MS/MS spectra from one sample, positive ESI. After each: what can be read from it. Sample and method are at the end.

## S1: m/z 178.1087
68.0496:21[C4H6N+] 69.0449:14[C3H5N2+] 70.0652:12[C4H8N+] 83.0603:11[C4H7N2+ (loss of C4H5N3)] 88.0215:15 91.0542:15 95.0604:49[C5H7N2+ (loss of C3H5N3)] 96.0557:25[C4H6N3+ (loss of C4H6N2)] 109.0760:17[C6H9N2+ (loss of C2H3N3)] 110.0713:60[C5H8N3+ (loss of C3H4N2)] 111.0917:11[C6H11N2+ (loss of C2HN3)] 112.0869:16[C5H10N3+ (loss of C3H2N2)] 119.0494:13 120.0553:13[C6H6N3+ (loss of C2H6N2)] 132.0808:39 135.0664:16[C6H7N4+ (loss of C2H5N)] 136.0870:93[C7H10N3+ (loss of CH2N2)] 137.0822:81[C6H9N4+ (loss of C2H3N)] 138.0898:9 151.0971:12[C7H11N4+ (loss of HCN)] 161.0819:24[C8H9N4+ (loss of NH3)] 178.1088:100[C8H12N5+ precursor]
Assignment: Composition C8H12N5+; not identified further. tR 321 s.

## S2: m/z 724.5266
55.0546:18[C4H7+] 57.0337:13[C3H5O+] 67.0544:38[C5H7+] 69.0334:9[C4H5O+] 69.0700:17[C5H9+] 79.0543:30[C6H7+] 81.0700:30[C6H9+] 91.0542:42[C7H7+] 93.0697:26[C7H9+] 95.0856:30[C7H11+] 105.0700:18[C8H9+] 107.0855:11[C8H11+] 117.0697:5[C9H9+] 119.0854:15[C9H11+] 121.1009:9[C9H13+] 129.0542:6[C6H9O3+] 131.0854:11[C10H11+] 133.1011:15[C10H13+] 203.1793:12[C15H23+] 266.2841:16[C18H36N+] 361.2739:100[C23H37O3+] 364.2602:42[C18H39NO4P+]
Assignment: Composition C41H75NO7P+; not identified further. Likely class: Glycerophospholipids. tR 322 s.

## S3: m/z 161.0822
54.0342:2 66.0340:4[C4H4N+ (loss of C4H5N3)] 67.0293:3[C3H3N2+ (loss of C5H6N2)] 68.0495:4[C4H6N+ (loss of C4H3N3)] 79.0292:11[C4H3N2+ (loss of C4H6N2)] 81.0448:4[C4H5N2+ (loss of C4H4N2)] 83.0605:3[C4H7N2+ (loss of C4H2N2)] 93.0448:23[C5H5N2+ (loss of C3H4N2)] 94.0527:2 95.0605:3 96.0684:2 107.0604:7[C6H7N2+ (loss of C2H2N2)] 108.0559:2 119.0605:4[C7H7N2+ (loss of CH2N2)] 120.0557:71[C6H6N3+ (loss of C2H3N)] 121.0636:53[C6H7N3+•] 133.0761:2 134.0714:30[C7H8N3+ (loss of HCN)] 138.0663:7 144.0553:4[C8H6N3+ (loss of NH3)] 144.0809:2 161.0823:100[C8H9N4+ precursor]
Assignment: Composition C8H9N4+; not identified further. tR 323 s.

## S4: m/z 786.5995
60.0810:6[C3H10N+] 71.0730:3 86.0964:32[C5H12N+] 98.9841:3 104.1069:2 124.9998:21[C2H6O4P+] 184.0732:100[C5H15NO4P+]
Assignment: [M+H]+ of PC 36:2, C44H84NO8P (rule-based lipid annotation). tR 326 s.

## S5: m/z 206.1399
56.0498:27[C3H6N+] 68.0497:19[C4H6N+] 83.0605:18[C4H7N2+] 95.0604:27[C5H7N2+] 97.0761:19[C5H9N2+] 98.0713:18[C4H8N3+] 109.0761:24[C6H9N2+ (loss of C4H7N3)] 110.0715:19[C5H8N3+ (loss of C5H8N2)] 112.0869:28[C5H10N3+ (loss of C5H6N2)] 116.0527:18 122.0712:30[C6H8N3+ (loss of C4H8N2)] 123.0918:22[C7H11N2+ (loss of C3H5N3)] 124.0870:31[C6H10N3+ (loss of C4H6N2)] 136.0870:16[C7H10N3+ (loss of C3H6N2)] 138.1026:17[C7H12N3+ (loss of C3H4N2)] 146.0602:30 148.0868:33[C8H10N3+ (loss of C2H6N2)] 163.0975:28[C8H11N4+ (loss of C2H5N)] 164.0933:52[C7H10N5+ (loss of C3H6)] 165.1136:39[C8H13N4+ (loss of C2H3N)] 189.1137:32[C10H13N4+ (loss of NH3)] 206.1401:100[C10H16N5+ precursor]
Assignment: Best ion formula, uncertain: C10H16N5+. tR 325 s.

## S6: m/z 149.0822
54.0342:1[C3H4N+ (loss of C4H5N3)] 65.0387:2[C5H5+ (loss of C2H4N4)] 67.0292:14[C3H3N2+ (loss of C4H6N2)] 68.0497:5[C4H6N+ (loss of C3H3N3)] 79.0291:3[C4H3N2+ (loss of C3H6N2)] 80.0496:2[C5H6N+ (loss of C2H3N3)] 81.0448:10[C4H5N2+ (loss of C3H4N2)] 83.0604:1[C4H7N2+ (loss of C3H2N2)] 95.0603:2[C5H7N2+ (loss of C2H2N2)] 105.0445:1[C6H5N2+ (loss of CH4N2)] 106.0400:7[C5H4N3+ (loss of C2H5N)] 106.0731:2 107.0605:7[C6H7N2+ (loss of CH2N2)] 108.0560:10[C5H6N3+ (loss of C2H3N)] 108.0685:7[C6H8N2+•] 109.0634:2 121.0282:2 121.0759:1 122.0713:29[C6H8N3+ (loss of HCN)] 132.0555:3[C7H6N3+ (loss of NH3)] 140.0822:6 149.0821:100[C7H9N4+ precursor]
Assignment: Composition C7H9N4+; not identified further. tR 329 s.

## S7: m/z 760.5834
60.0810:6[C3H10N+] 71.0730:3 86.0964:31[C5H12N+] 98.9841:3 104.1069:2 124.9998:21[C2H6O4P+] 184.0732:100[C5H15NO4P+]
Assignment: Level 3: PC 34:1 | C42H82NO8P | [M+H]+. tR 327 s.

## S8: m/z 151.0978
56.0498:5[C3H6N+ (loss of C4H5N3)] 58.0654:5[C3H8N+ (loss of C4H3N3)] 67.0292:5[C3H3N2+ (loss of C4H8N2)] 68.0496:18[C4H6N+ (loss of C3H5N3)] 69.0448:17[C3H5N2+ (loss of C4H6N2)] 81.0447:5[C4H5N2+ (loss of C3H6N2)] 82.0651:7[C5H8N+ (loss of C2H3N3)] 83.0604:15[C4H7N2+ (loss of C3H4N2)] 84.0556:8[C3H6N3+ (loss of C4H5N)] 93.0447:7[C5H5N2+ (loss of C2H6N2)] 95.0604:4 96.0556:4[C4H6N3+ (loss of C3H5N)] 107.0604:4[C6H7N2+ (loss of CH4N2)] 108.0556:5[C5H6N3+ (loss of C2H5N)] 109.0761:16[C6H9N2+ (loss of CH2N2)] 110.0350:4 110.0713:66[C5H8N3+ (loss of C2H3N)] 111.0791:99 122.0714:3 124.0870:22[C6H10N3+ (loss of HCN)] 134.0712:16[C7H8N3+ (loss of NH3)] 151.0976:100[C7H11N4+ precursor]
Assignment: Composition C7H11N4+; not identified further. tR 326 s.

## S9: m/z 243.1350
56.0499:6[C3H6N+] 70.0651:9[C4H8N+] 81.0448:11[C4H5N2+] 83.0603:5[C4H7N2+] 93.0447:5[C5H5N2+] 95.0603:12[C5H7N2+] 95.0855:10[C7H11+] 110.0712:9[C5H8N3+] 120.0556:18[C6H6N3+] 122.0713:12[C6H8N3+] 134.0712:15[C7H8N3+] 136.0866:6[C7H10N3+] 160.0868:5[C9H10N3+ (loss of C3H5N3)] 161.0822:86[C8H9N4+ (loss of C4H6N2)] 163.0975:10[C8H11N4+ (loss of C4H4N2)] 175.0979:12[C9H11N4+ (loss of C3H4N2)] 201.1135:9[C11H13N4+ (loss of CH2N2)] 202.1088:79[C10H12N5+ (loss of C2H3N)] 203.1159:5 216.1245:11[C11H14N5+ (loss of HCN)] 220.1184:22 243.1362:100[C12H15N6+ precursor]
Assignment: Composition C12H15N6+; not identified further. This ion alone may not settle the call. tR 322 s.

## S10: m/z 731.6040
60.0811:6[C3H10N+] 71.0731:2 86.0964:30[C5H12N+] 98.9844:3 104.1071:3 124.9999:19[C2H6O4P+] 184.0734:100[C5H15NO4P+]
Assignment: Level 3: SM 36:1;O2 | C41H83N2O6P | [M+H]+. tR 326 s.

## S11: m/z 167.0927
56.0498:9[C3H6N+] 59.0606:10[C2H7N2+] 68.0496:7[C4H6N+ (loss of C3H5N3O)] 70.0652:8[C4H8N+ (loss of C3H3N3O)] 82.0651:7[C5H8N+ (loss of C2H3N3O)] 83.0603:8[C4H7N2+ (loss of C3H4N2O)] 84.0807:7[C5H10N+ (loss of C2HN3O)] 85.0760:6[C4H9N2+ (loss of C3H2N2O)] 97.0760:5[C5H9N2+ (loss of C2H2N2O)] 98.0713:5[C4H8N3+ (loss of C3H3NO)] 109.0760:22[C6H9N2+ (loss of CH2N2O)] 110.0715:4[C5H8N3+ (loss of C2H3NO)] 110.0838:7 111.0916:8[C6H11N2+ (loss of CN2O)] 112.0869:7[C5H10N3+ (loss of C2HNO)] 121.0841:10 124.0869:12[C6H10N3+ (loss of HNCO)] 125.0821:100[C5H9N4+ (loss of C2H2O)] 126.1024:9 138.1025:4 150.1024:24 167.0927:14[C7H11N4O+ precursor]
Assignment: Composition C7H11N4O+; not identified further. tR 324 s.

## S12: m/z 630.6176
55.0546:5[C4H7+] 56.0499:6[C3H6N+] 67.0544:5[C5H7+] 69.0700:4 70.0651:2 79.0542:5[C6H7+] 81.0700:7[C6H9+] 82.0652:21[C5H8N+] 83.0856:2 93.0700:5[C7H9+] 95.0856:5[C7H11+] 96.0808:5[C6H10N+] 107.0855:2 252.2685:7[C17H34N+] 262.2534:14[C18H32N+] 264.2687:100[C18H34N+] 282.2796:10[C18H36NO+] 612.6069:3 630.6214:8[C42H80NO2+ precursor]
Assignment: Fragments are those of a ceramide. Mass fits Cer 18:1;O2/24:1, C42H81NO3, as [M+H-H2O]+. tR 320 s.

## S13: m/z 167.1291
56.0498:11[C3H6N+] 59.0606:11[C2H7N2+] 68.0496:7[C4H6N+ (loss of C4H9N3)] 70.0652:8[C4H8N+ (loss of C4H7N3)] 82.0651:7[C5H8N+ (loss of C3H7N3)] 83.0604:7[C4H7N2+ (loss of C4H8N2)] 84.0807:6[C5H10N+ (loss of C3H5N3)] 85.0761:7[C4H9N2+ (loss of C4H6N2)] 97.0761:6[C5H9N2+ (loss of C3H6N2)] 98.0713:5[C4H8N3+ (loss of C4H7N)] 109.0760:22[C6H9N2+ (loss of C2H6N2)] 110.0716:4[C5H8N3+ (loss of C3H7N)] 110.0839:7 111.0916:8[C6H11N2+ (loss of C2H4N2)] 112.0869:7[C5H10N3+ (loss of C3H5N)] 121.0841:10 124.0870:12[C6H10N3+ (loss of C2H5N)] 125.0822:100[C5H9N4+ (loss of C3H6)] 126.1026:10[C6H12N3+ (loss of C2H3N)] 138.1026:5[C7H12N3+ (loss of CH3N)] 150.1025:23[C8H12N3+ (loss of NH3)] 167.1293:33[C8H15N4+ precursor]
Assignment: Composition C8H15N4+; not identified further. tR 328 s.

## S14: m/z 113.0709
54.0342:23[C3H4N+ (loss of C2H5NO)] 56.0498:4 58.0654:4 60.0447:8[C2H6NO+ (loss of C3H3N)] 68.0497:4[C4H6N+ (loss of CH3NO)] 69.0336:38[C4H5O+ (loss of CH4N2)] 70.0288:32[C3H4NO+ (loss of C2H5N)] 70.0652:14[C4H8N+ (loss of HNCO)] 71.0604:3 71.0685:2 72.0444:3 72.0808:4 81.0448:15[C4H5N2+ (loss of CH4O)] 83.0604:100[C4H7N2+ (loss of CH2O)] 85.0760:3 95.0242:3 95.0602:6[C5H7N2+ (loss of H2O)] 96.0080:18 96.0445:3 96.0808:11 113.0709:29[C5H9N2O+ precursor]
Assignment: Composition C5H9N2O+; not identified further. tR 322 s.

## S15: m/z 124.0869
54.0342:2[C3H4N+ (loss of C3H6N2)] 56.0498:4[C3H6N+ (loss of C3H4N2)] 66.0339:1[C4H4N+ (loss of C2H6N2)] 68.0497:1 69.0449:1[C3H5N2+ (loss of C3H5N)] 70.0655:1 80.0495:3[C5H6N+ (loss of CH4N2)] 81.0448:7[C4H5N2+ (loss of C2H5N)] 82.0651:2 83.0604:15[C4H7N2+ (loss of C2H3N)] 96.0440:1 97.0396:1 97.0762:5 107.0604:6[C6H7N2+ (loss of NH3)] 124.0870:100[C6H10N3+ precursor]
Assignment: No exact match. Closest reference: 5-methylcytosine, Cc1cnc(=O)[nH]c1N ([M+H]+ 126.0662), shifted by -1.9793 (+CH2 -O). 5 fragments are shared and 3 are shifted. Ion C6H10N3+, neutral C6H9N3. The scaffold is a hypothesis. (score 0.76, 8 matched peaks). tR 327 s.

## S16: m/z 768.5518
55.0546:13[C4H7+] 57.0702:32[C4H9+] 67.0543:23[C5H7+] 69.0700:13[C5H9+] 71.0856:18[C5H11+] 79.0543:15[C6H7+] 81.0699:23[C6H9+] 83.0855:9[C6H11+] 85.1011:9[C6H13+] 86.0964:32[C5H12N+] 91.0542:28[C7H7+] 93.0699:14[C7H9+] 95.0855:23[C7H11+] 105.0700:16[C8H9+] 109.1011:9[C8H13+] 119.0854:14[C9H11+] 124.9998:16[C2H6O4P+] 133.1010:7[C10H13+] 184.0734:100[C5H15NO4P+] 203.1793:8[C15H23+] 341.3049:41[C21H41O3+] 627.5338:74[C41H71O4+]
Assignment: Composition C43H79NO8P+; not identified further. tR 328 s.

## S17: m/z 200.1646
56.0499:6[C3H6N+] 60.0447:4 66.0339:14[C4H4N+] 69.0700:23[C5H9+] 70.0653:11[C4H8N+] 71.0856:18[C5H11+] 74.0964:4[C4H12N+] 81.0448:7 86.0964:66[C5H12N+] 88.0393:16[C3H6NO2+] 98.0964:16[C6H12N+] 112.1120:7[C7H14N+ (loss of C4H8O2)] 118.0400:16 120.0557:7 132.0560:6 133.0632:13 136.0503:5 154.1590:100[C10H20N+ (loss of CH2O2)] 159.0664:17 160.0743:28 173.0820:7 200.1646:82[C11H22NO2+ precursor]
Assignment: Composition C11H22NO2+; not identified further. tR 328 s.

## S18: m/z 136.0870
54.0342:5[C3H4N+ (loss of C4H6N2)] 56.0499:2[C3H6N+ (loss of C4H4N2)] 67.0293:2[C3H3N2+ (loss of C4H7N)] 68.0496:14[C4H6N+ (loss of C3H4N2)] 80.0494:1[C5H6N+ (loss of C2H4N2)] 81.0448:2[C4H5N2+ (loss of C3H5N)] 82.0652:2[C5H8N+ (loss of C2H2N2)] 83.0607:2[C4H7N2+ (loss of C3H3N)] 91.0543:11 93.0449:2[C5H5N2+ (loss of C2H5N)] 94.0652:2[C6H8N+ (loss of CH2N2)] 95.0604:26[C5H7N2+ (loss of C2H3N)] 96.0683:24 107.0604:2[C6H7N2+ (loss of CH3N)] 108.0559:3[C5H6N3+ (loss of C2H4)] 108.0808:2 109.0761:34[C6H9N2+ (loss of HCN)] 118.0652:6 119.0351:1 119.0604:7[C7H7N2+ (loss of NH3)] 121.0636:2 136.0870:100[C7H10N3+ precursor]
Assignment: Composition C7H10N3+; not identified further. tR 328 s.

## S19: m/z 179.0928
56.0134:50[C2H2NO+] 56.0498:10[C3H6N+] 68.0496:17[C4H6N+] 69.0448:7[C3H5N2+] 81.0447:8[C4H5N2+ (loss of C4H6N2O)] 83.0603:7[C4H7N2+ (loss of C4H4N2O)] 95.0604:38[C5H7N2+ (loss of C3H4N2O)] 96.0556:9[C4H6N3+ (loss of C4H5NO)] 97.0397:22[C4H5N2O+ (loss of C4H6N2)] 97.0761:13[C5H9N2+ (loss of C3H2N2O)] 109.0760:7[C6H9N2+ (loss of C2H2N2O)] 110.0714:15[C5H8N3+ (loss of C3H3NO)] 111.0917:8[C6H11N2+ (loss of C2N2O)] 120.0557:8[C6H6N3+ (loss of C2H5NO)] 121.0760:8[C7H9N2+ (loss of CH2N2O)] 122.0713:8[C6H8N3+ (loss of C2H3NO)] 124.0869:7[C6H10N3+ (loss of C2HNO)] 136.0870:18[C7H10N3+ (loss of HNCO)] 137.0822:100[C6H9N4+ (loss of C2H2O)] 138.1025:19 162.1025:16 179.0931:42[C8H11N4O+ precursor]
Assignment: Composition C8H11N4O+; not identified further. tR 325 s.

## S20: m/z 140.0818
56.0498:11[C3H6N+ (loss of C3H4N2O)] 57.0450:11[C2H5N2+ (loss of C4H5NO)] 57.9350:3 58.0291:20[C2H4NO+ (loss of C4H6N2)] 58.0655:4[C3H8N+ (loss of C3H2N2O)] 59.0608:5[C2H7N2+ (loss of C4H3NO)] 68.0496:4[C4H6N+ (loss of C2H4N2O)] 70.0651:8[C4H8N+ (loss of C2H2N2O)] 71.0605:8[C3H7N2+ (loss of C3H3NO)] 81.0448:6[C4H5N2+ (loss of C2H5NO)] 82.0651:7[C5H8N+ (loss of CH2N2O)] 95.0603:7[C5H7N2+ (loss of CH3NO)] 97.0761:5[C5H9N2+ (loss of HNCO)] 98.0713:100[C4H8N3+ (loss of C2H2O)] 98.0962:4 99.0554:21[C4H7N2O+ (loss of C2H3N)] 99.0919:6 112.0870:4[C5H10N3+ (loss of CO)] 116.9719:9 122.0713:50[C6H8N3+ (loss of H2O)] 123.0918:5 140.0818:62[C6H10N3O+ precursor]
Assignment: Ion C6H10N3O+, likely [M+H]+ of C6H9N3O; structure open. tR 327 s.

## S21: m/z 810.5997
60.0810:6[C3H10N+] 71.0730:4 86.0964:32[C5H12N+] 98.9841:3 104.1069:2 124.9998:22[C2H6O4P+] 184.0733:100[C5H15NO4P+]
Assignment: Level 3: PC 38:4 | C46H84NO8P | [M+H]+. Sum composition; the individual chains are not resolved. tR 325 s.

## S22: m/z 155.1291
55.0546:9[C4H7+] 56.0498:8[C3H6N+ (loss of C4H9N3)] 67.0544:13[C5H7+ (loss of C2H8N4)] 70.0652:28[C4H8N+ (loss of C3H7N3)] 71.0604:7[C3H7N2+ (loss of C4H8N2)] 72.0808:39[C4H10N+ (loss of C3H5N3)] 72.9372:12 73.0761:11[C3H9N2+ (loss of C4H6N2)] 83.0603:8[C4H7N2+ (loss of C3H8N2)] 85.0760:11[C4H9N2+ (loss of C3H6N2)] 95.0604:8[C5H7N2+ (loss of C2H8N2)] 97.0761:27[C5H9N2+ (loss of C2H6N2)] 98.0713:18[C4H8N3+ (loss of C3H7N)] 109.0761:12[C6H9N2+ (loss of CH6N2)] 109.1011:9 111.0916:12[C6H11N2+ (loss of CH4N2)] 112.0870:27[C5H10N3+ (loss of C2H5N)] 113.0710:8 113.9638:18 114.1026:70[C5H12N3+ (loss of C2H3N)] 138.1025:27[C7H12N3+ (loss of NH3)] 155.1290:100[C7H15N4+ precursor]
Assignment: Composition C7H15N4+; not identified further. tR 324 s.

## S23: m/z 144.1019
55.0546:12[C4H7+ (loss of C3H7NO2)] 56.0498:7[C3H6N+ (loss of C4H8O2)] 59.0606:3 69.0700:7[C5H9+ (loss of C2H5NO2)] 70.0652:15[C4H8N+ (loss of C3H6O2)] 72.0809:22[C4H10N+ (loss of C3H4O2)] 81.0699:8[C6H9+ (loss of CH5NO2)] 84.0443:7[C4H6NO+ (loss of C3H8O)] 84.0808:3 86.0964:51[C5H12N+ (loss of C2H2O2)] 88.0394:7[C3H6NO2+ (loss of C4H8)] 98.0601:39[C5H8NO+ (loss of C2H6O)] 98.0965:100[C6H12N+ (loss of CH2O2)] 102.0550:3 111.0791:3 116.1068:5[C6H14NO+ (loss of CO)] 144.1021:16[C7H14NO2+ precursor]
Assignment: Composition C7H14NO2+; not identified further. tR 323 s.

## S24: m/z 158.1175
55.0546:3 56.0498:36[C3H6N+] 69.0700:20[C5H9+ (loss of C3H7NO2)] 70.0652:13[C4H8N+ (loss of C4H8O2)] 84.0808:2 86.0964:62[C5H12N+ (loss of C3H4O2)] 87.0553:9 98.0601:2 102.0550:22[C4H8NO2+ (loss of C4H8)] 112.0758:6[C6H10NO+ (loss of C2H6O)] 112.1121:100[C7H14N+ (loss of CH2O2)] 130.1228:7[C7H16NO+ (loss of CO)] 158.1175:25[C8H16NO2+ precursor]
Assignment: Ion C8H16NO2+, likely [M+H]+ of C8H15NO2; structure open. tR 322 s.
Ranked candidates for C8H15NO2 [M+H]+: 2-(ethenylamino)-4-methylpentanoic acid, C=CNC(CC(C)C)C(=O)O, p=13% | 2-methyl-4-(2-methylpropyl)-1,3-oxazolidin-5-one, CC(C)CC1NC(C)OC1=O, p=4% | something else, p=83%

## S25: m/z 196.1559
55.0545:25[C4H7+] 56.0498:33[C3H6N+] 70.0652:97[C4H8N+] 72.0808:46[C4H10N+] 81.0447:38[C4H5N2+] 83.0604:27[C4H7N2+] 85.0760:74[C4H9N2+] 97.0761:46[C5H9N2+ (loss of C4H9N3)] 109.0762:28[C6H9N2+ (loss of C3H9N3)] 110.0711:26[C5H8N3+ (loss of C4H10N2)] 111.0916:68[C6H11N2+ (loss of C3H7N3)] 112.0869:100[C5H10N3+ (loss of C4H8N2)] 113.1073:43[C6H13N2+ (loss of C3H5N3)] 114.1025:58[C5H12N3+ (loss of C4H6N2)] 124.0868:28[C6H10N3+ (loss of C3H8N2)] 136.0869:26[C7H10N3+ (loss of C2H8N2)] 138.1026:94[C7H12N3+ (loss of C2H6N2)] 150.1026:31[C8H12N3+ (loss of CH6N2)] 153.1131:56[C7H13N4+ (loss of C2H5N)] 155.1291:40[C7H15N4+ (loss of C2H3N)] 179.1287:73[C9H15N4+ (loss of NH3)] 196.1556:96[C9H18N5+ precursor]
Assignment: Composition C9H18N5+; not identified further. tR 323 s.

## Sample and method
Organism or sample type: Mus musculus
Acquired on: Q Exactive
Time: 89 days post infection
Setting: ileum
Treatment: Trypanosoma cruzi infection
Distance from anus: 10 cm
Method: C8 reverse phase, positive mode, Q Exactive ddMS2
Health: Chagas disease
Material: small intestine tissue
Dataset: Mice GIMap Small-Intestine Positive
Accession: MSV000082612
